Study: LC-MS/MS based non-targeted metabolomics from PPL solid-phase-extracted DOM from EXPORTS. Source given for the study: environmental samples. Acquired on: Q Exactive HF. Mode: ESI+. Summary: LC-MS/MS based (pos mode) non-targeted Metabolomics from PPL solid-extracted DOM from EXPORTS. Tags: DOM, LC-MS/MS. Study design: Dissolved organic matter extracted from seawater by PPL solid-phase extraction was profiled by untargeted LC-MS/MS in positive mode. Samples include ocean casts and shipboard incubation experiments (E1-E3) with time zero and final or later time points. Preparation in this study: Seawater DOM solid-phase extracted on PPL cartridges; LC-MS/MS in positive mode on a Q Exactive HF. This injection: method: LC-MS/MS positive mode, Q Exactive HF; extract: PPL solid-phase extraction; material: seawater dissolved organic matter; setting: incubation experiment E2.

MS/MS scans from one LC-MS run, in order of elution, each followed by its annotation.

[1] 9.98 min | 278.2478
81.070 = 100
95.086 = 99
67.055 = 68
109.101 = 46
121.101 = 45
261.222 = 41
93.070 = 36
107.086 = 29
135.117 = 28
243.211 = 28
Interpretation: Ion formula C18H32NO+; adduct and structure open. Class: Fatty Acyls. Estimated probability 0.98.

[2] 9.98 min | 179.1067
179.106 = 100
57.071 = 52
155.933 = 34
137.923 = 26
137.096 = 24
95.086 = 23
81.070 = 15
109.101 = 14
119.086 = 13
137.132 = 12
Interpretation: C11H15O2+; most likely C11H14O2 as [M+H]+. No structure assigned. Estimated probability 0.95.

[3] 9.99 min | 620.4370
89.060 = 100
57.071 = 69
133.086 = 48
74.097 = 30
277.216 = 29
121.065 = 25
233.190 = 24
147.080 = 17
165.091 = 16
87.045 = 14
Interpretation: Ion formula C32H62NO10+; adduct and structure open. Estimated probability 1.00.

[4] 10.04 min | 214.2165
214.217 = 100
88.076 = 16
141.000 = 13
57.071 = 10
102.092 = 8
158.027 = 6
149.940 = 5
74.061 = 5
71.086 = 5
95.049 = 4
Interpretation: C13H28NO+; most likely C13H27NO as [M+H]+. No structure assigned. Estimated probability 0.97.
Chance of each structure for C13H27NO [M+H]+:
  Tridecanamide, CCCCCCCCCCCCC(N)=O, p=0.50
  other, p=0.50

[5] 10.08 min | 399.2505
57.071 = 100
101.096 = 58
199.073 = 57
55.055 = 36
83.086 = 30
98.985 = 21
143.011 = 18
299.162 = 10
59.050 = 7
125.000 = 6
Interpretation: [M+H]+, C18H39O7P, CCCCOCCOP(=O)(OCCOCCCC)OCCOCCCC, Tri(butoxyethyl)phosphate [level 2]. (Organic acids and derivatives / Organic phosphoric acids and derivatives)

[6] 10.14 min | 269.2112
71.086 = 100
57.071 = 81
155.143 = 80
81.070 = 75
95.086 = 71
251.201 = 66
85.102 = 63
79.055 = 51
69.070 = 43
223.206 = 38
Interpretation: Ion formula C16H29O3+; adduct and structure open. Estimated probability 0.99.

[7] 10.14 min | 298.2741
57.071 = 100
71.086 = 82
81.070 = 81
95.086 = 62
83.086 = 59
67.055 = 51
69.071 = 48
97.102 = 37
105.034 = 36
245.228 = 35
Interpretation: Ion formula C18H36NO2+; adduct and structure open. Estimated probability 1.00.

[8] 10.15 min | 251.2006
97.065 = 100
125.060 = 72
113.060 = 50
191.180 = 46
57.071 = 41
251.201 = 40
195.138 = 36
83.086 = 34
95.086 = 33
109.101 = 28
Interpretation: Ion formula C16H27O2+; adduct and structure open. Estimated probability 1.00.
